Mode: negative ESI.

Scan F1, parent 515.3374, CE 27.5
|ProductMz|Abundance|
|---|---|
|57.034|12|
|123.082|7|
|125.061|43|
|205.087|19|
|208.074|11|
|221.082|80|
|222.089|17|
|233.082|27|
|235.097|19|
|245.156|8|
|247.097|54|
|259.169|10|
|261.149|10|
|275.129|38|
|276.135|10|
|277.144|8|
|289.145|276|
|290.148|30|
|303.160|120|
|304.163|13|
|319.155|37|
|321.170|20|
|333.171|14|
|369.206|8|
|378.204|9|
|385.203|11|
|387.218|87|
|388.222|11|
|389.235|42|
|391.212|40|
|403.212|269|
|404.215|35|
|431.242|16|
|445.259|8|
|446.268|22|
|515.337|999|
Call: Ion C31H47O6-, likely [M-H]- of C31H48O6; structure open. Estimated probability 0.99.
Peaks:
57.034 C3H5O-
125.061 C7H9O2-
205.087 C12H13O3-
221.082 C12H13O4-
233.082 C13H13O4-
235.097 C13H15O4-
247.097 C14H15O4-
275.129 C16H19O4-
289.145 C17H21O4-
303.160 C18H23O4-
319.155 C18H23O5-
321.170 C18H25O5-
333.171 C19H25O5-
387.218 C23H31O5-
389.235 C23H33O5-
391.212 C22H31O6-
403.212 C23H31O6-
515.337 precursor

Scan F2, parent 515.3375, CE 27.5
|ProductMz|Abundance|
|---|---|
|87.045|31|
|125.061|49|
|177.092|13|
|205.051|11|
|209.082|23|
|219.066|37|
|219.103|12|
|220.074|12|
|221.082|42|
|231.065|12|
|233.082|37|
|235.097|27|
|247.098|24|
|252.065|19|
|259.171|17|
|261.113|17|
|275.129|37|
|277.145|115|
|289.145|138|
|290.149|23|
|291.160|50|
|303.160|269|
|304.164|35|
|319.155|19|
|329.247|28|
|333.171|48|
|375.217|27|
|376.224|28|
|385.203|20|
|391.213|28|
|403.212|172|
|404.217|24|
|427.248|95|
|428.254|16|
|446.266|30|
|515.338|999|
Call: Ion C31H47O6-, likely [M-H]- of C31H48O6; structure open. Estimated probability 0.99.
Peaks:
87.045 C4H7O2-
125.061 C7H9O2-
177.092 C11H13O2-
205.051 C11H9O4-
209.082 C11H13O4-
219.066 C12H11O4-
219.103 C13H15O3-
221.082 C12H13O4-
233.082 C13H13O4-
235.097 C13H15O4-
247.098 C14H15O4-
259.171 C17H23O2-
261.113 C15H17O4-
275.129 C16H19O4-
277.145 C16H21O4-
289.145 C17H21O4-
291.160 C17H23O4-
303.160 C18H23O4-
319.155 C18H23O5-
333.171 C19H25O5-
375.217 C22H31O5-
385.203 C23H29O5-
391.213 C22H31O6-
403.212 C23H31O6-
427.248 C26H35O5- loss of C5H12O
515.338 precursor

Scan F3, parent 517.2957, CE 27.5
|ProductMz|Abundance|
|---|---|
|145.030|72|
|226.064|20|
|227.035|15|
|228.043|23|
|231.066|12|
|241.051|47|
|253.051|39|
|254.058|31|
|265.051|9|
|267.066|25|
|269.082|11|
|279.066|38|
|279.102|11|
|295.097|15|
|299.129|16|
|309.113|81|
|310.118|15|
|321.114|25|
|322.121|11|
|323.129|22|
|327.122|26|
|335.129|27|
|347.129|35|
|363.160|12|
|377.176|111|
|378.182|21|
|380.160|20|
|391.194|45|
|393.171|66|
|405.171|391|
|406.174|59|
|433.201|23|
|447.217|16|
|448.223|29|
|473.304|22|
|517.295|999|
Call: Ion C33H41O5-, likely [M-H]- of C33H42O5; structure open. Estimated probability 1.00.
Candidates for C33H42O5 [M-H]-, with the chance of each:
Hypercalin B, C=C(C)C1CCC(C)(O)C1CC1=C(O)C(CC=C(C)C)(CC=C(C)C)C(=O)C(C(=O)c2ccccc2)=C1O: 0.16
CC(C)=CCC1(CC=C(C)C)C(=O)C(=C(O)c2ccccc2)C(=O)C2=C1OC1(C)CCC(C(C)(C)O)C1C2: 0.10
CC(C)=CCC1(CC=C(C)C)C(=O)C(=C(O)c2ccccc2)C(O)=C(C2CC3CCC2(C)OC3(C)C)C1=O: 0.07
C=C(C)C(O)CCC(C)=CCC1CC2(CC=C(C)C)C(=O)C(=C(O)c3ccccc3)C(=O)C(C2=O)C1(C)C: 0.07
none of these: 0.60
Peaks:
145.030 C9H5O2-
241.051 C14H9O4-
253.051 C15H9O4-
267.066 C16H11O4-
279.066 C17H11O4-
299.129 C18H19O4-
309.113 C19H17O4-
321.114 C20H17O4-
323.129 C20H19O4-
335.129 C21H19O4-
347.129 C22H19O4-
377.176 C24H25O4-
391.194 C25H27O4-
393.171 C24H25O5-
405.171 C25H25O5-
433.201 C27H29O5- loss of C6H12
447.217 C28H31O5- loss of C5H10
517.295 precursor

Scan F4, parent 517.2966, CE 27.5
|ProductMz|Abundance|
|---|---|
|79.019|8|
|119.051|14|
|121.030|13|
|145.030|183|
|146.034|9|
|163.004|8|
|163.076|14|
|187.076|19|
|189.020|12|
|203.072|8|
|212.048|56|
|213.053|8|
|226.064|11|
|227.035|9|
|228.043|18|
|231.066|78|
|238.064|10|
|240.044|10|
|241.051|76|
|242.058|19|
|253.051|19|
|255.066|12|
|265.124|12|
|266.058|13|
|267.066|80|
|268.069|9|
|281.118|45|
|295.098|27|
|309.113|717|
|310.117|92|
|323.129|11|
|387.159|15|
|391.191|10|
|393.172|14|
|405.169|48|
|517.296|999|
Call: Ion C33H41O5-, likely [M-H]- of C33H42O5; structure open. Estimated probability 0.98.
Candidates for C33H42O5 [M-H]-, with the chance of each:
Hypercalin B, C=C(C)C1CCC(C)(O)C1CC1=C(O)C(CC=C(C)C)(CC=C(C)C)C(=O)C(C(=O)c2ccccc2)=C1O: 0.21
C=C(C)C1CCC(C)(O)C(C2=C(O)C(CC=C(C)C)(CC=C(C)C)C(=O)C(C(=O)c3ccccc3)=C2O)C1: 0.05
none of these: 0.74
Peaks:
145.030 C9H5O2-
231.066 C13H11O4-
241.051 C14H9O4-
267.066 C16H11O4-
281.118 C18H17O3-
309.113 C19H17O4-
517.296 precursor

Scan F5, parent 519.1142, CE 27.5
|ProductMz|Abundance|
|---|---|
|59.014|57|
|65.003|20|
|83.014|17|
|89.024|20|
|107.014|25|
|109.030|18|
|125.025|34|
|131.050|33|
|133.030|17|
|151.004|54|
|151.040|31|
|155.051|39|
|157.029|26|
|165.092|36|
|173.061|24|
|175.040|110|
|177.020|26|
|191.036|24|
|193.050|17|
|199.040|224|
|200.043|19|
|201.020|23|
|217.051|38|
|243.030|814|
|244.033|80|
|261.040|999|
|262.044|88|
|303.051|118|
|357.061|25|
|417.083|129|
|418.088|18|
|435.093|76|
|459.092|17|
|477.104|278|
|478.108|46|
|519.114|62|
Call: Ion C24H23O13-, likely [M-H]- of C24H24O13; structure open. Estimated probability 1.00.
Peaks:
59.014 C2H3O2-
175.040 C10H7O3-
199.040 C12H7O3-
243.030 C13H7O5-
261.040 C13H9O6-
303.051 C15H11O7-
417.083 C20H17O10-
435.093 C20H19O11- loss of C4H4O2
477.104 C22H21O12- loss of C2H2O
519.114 precursor

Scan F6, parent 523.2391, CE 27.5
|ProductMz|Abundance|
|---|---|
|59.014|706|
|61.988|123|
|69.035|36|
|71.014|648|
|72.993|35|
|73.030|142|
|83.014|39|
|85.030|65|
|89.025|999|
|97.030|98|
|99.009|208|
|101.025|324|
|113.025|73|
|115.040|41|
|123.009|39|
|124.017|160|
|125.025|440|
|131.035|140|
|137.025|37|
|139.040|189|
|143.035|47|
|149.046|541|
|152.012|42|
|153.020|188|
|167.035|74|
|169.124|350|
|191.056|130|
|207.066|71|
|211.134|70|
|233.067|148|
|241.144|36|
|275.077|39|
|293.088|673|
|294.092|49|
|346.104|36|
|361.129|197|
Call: Composition C23H39O13-; not identified further. Estimated probability 1.00.
Peaks:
59.014 C2H3O2-
71.014 C3H3O2-
73.030 C3H5O2-
85.030 C4H5O2-
89.025 C3H5O3-
97.030 C5H5O2-
99.009 C4H3O3-
101.025 C4H5O3-
113.025 C5H5O3-
115.040 C5H7O3-
124.017 C6H4O3-•
125.025 C6H5O3-
131.035 C5H7O4-
139.040 C7H7O3-
143.035 C6H7O4-
149.046 C5H9O5-
153.020 C7H5O4-
167.035 C8H7O4-
169.124 C10H17O2-
191.056 C7H11O6-
207.066 C11H11O4-
211.134 C12H19O3-
233.067 C9H13O7-
293.088 C11H17O9-

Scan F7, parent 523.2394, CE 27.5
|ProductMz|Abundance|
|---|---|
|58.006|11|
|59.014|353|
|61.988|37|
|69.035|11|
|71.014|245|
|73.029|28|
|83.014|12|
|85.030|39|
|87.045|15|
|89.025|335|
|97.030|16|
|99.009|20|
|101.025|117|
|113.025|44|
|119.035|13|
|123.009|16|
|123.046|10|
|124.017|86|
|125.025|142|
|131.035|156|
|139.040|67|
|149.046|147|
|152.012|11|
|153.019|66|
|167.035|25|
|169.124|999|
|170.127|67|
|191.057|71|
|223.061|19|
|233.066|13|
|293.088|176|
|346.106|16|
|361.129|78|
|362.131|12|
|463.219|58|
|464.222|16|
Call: Composition C23H39O13-; not identified further. Estimated probability 1.00.
Peaks:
59.014 C2H3O2-
71.014 C3H3O2-
89.025 C3H5O3-
101.025 C4H5O3-
113.025 C5H5O3-
125.025 C6H5O3-
131.035 C5H7O4-
139.040 C7H7O3-
149.046 C5H9O5-
153.019 C7H5O4-
169.124 C10H17O2-
191.057 C7H11O6-
293.088 C11H17O9-
463.219 C21H35O11- loss of C2H4O2

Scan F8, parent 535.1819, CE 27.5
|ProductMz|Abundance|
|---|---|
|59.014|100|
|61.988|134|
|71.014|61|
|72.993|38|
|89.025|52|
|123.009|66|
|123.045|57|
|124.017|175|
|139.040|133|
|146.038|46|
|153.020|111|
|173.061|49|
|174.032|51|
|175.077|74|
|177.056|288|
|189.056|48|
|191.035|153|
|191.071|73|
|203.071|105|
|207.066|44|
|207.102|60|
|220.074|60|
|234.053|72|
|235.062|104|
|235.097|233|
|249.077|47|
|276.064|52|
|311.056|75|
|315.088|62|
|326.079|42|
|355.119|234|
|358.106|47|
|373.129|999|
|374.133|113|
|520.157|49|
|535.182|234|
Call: Composition C26H31O12-; not identified further. Estimated probability 1.00.
Peaks:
59.014 C2H3O2-
71.014 C3H3O2-
89.025 C3H5O3-
123.045 C7H7O2-
124.017 C6H4O3-•
139.040 C7H7O3-
153.020 C7H5O4-
173.061 C11H9O2-
175.077 C11H11O2-
177.056 C10H9O3-
189.056 C11H9O3-
191.035 C10H7O4-
191.071 C11H11O3-
203.071 C12H11O3-
207.066 C11H11O4-
207.102 C12H15O3-
235.062 C12H11O5-
235.097 C13H15O4-
249.077 C13H13O5-
311.056 C17H11O6-
315.088 C17H15O6-
355.119 C20H19O6-
373.129 C20H21O7-
535.182 precursor

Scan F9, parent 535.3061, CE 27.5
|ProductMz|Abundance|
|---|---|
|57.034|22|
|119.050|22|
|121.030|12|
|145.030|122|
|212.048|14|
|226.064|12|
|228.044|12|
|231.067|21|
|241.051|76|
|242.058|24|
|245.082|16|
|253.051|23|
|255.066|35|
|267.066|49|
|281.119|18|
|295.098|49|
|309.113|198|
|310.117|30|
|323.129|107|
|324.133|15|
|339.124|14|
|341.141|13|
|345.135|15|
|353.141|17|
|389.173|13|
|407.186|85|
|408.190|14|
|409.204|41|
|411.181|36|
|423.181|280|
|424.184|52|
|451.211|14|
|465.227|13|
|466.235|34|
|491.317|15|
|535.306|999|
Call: Ion C33H43O6-, likely [M-H]- of C33H44O6; structure open. Estimated probability 0.99.
Peaks:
57.034 C3H5O-
119.050 C8H7O-
121.030 C7H5O2-
145.030 C9H5O2-
231.067 C13H11O4-
241.051 C14H9O4-
245.082 C14H13O4-
253.051 C15H9O4-
255.066 C15H11O4-
267.066 C16H11O4-
281.119 C18H17O3-
295.098 C18H15O4-
309.113 C19H17O4-
323.129 C20H19O4-
339.124 C20H19O5-
341.141 C20H21O5-
345.135 C19H21O6-
353.141 C21H21O5-
407.186 C25H27O5-
409.204 C25H29O5-
411.181 C24H27O6-
423.181 C25H27O6-
465.227 C28H33O6- loss of C5H10
466.235 C28H34O6-•
491.317 C32H43O4- loss of CO2
535.306 precursor

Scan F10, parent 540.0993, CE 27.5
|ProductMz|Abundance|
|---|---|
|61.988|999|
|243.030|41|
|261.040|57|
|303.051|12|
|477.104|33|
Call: Level 4: C22H22NO15-.
Peaks:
243.030 C13H7O5-
261.040 C13H9O6-

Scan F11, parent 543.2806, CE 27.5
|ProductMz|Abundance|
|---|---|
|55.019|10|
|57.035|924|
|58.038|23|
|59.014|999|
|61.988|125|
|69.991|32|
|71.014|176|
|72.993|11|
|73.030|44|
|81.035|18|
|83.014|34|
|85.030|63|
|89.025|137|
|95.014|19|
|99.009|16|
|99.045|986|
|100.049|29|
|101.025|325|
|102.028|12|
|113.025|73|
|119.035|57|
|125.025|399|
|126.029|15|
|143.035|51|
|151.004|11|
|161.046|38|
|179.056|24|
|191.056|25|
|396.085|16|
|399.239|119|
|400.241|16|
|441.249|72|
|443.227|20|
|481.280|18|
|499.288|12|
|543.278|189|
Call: Composition C27H43O11-; not identified further. Estimated probability 1.00.
Peaks:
57.035 C3H5O-
59.014 C2H3O2-
71.014 C3H3O2-
73.030 C3H5O2-
85.030 C4H5O2-
89.025 C3H5O3-
99.045 C5H7O2-
101.025 C4H5O3-
113.025 C5H5O3-
119.035 C4H7O4-
125.025 C6H5O3-
143.035 C6H7O4-
399.239 C21H35O7-
441.249 C23H37O8-
543.278 precursor

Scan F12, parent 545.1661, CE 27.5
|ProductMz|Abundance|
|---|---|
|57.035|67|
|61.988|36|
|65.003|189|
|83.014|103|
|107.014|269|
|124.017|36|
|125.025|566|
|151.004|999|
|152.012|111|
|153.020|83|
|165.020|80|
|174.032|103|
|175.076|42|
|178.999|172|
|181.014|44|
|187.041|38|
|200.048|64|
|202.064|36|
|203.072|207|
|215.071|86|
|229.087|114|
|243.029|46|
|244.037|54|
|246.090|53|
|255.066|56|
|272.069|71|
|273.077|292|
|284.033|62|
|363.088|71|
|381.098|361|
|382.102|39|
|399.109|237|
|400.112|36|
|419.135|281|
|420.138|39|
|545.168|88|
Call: Ion C27H29O12-, likely [M-H]- of C27H30O12; structure open. Estimated probability 1.00.
Peaks:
57.035 C3H5O-
65.003 C4HO-
83.014 C4H3O2-
125.025 C6H5O3-
152.012 C7H4O4-•
153.020 C7H5O4-
165.020 C8H5O4-
174.032 C10H6O3-•
175.076 C11H11O2-
181.014 C8H5O5-
203.072 C12H11O3-
215.071 C13H11O3-
229.087 C14H13O3-
243.029 C13H7O5-
255.066 C15H11O4-
273.077 C15H13O5-
363.088 C21H15O6-
381.098 C21H17O7-
399.109 C21H19O8-
419.135 C21H23O9-
545.168 precursor

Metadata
Study organism: Hypericum longistylum
Instrument: Q Exactive
Dataset: Reference metabolome of Hypericum longistylum, several tissues, redundant spectra removed
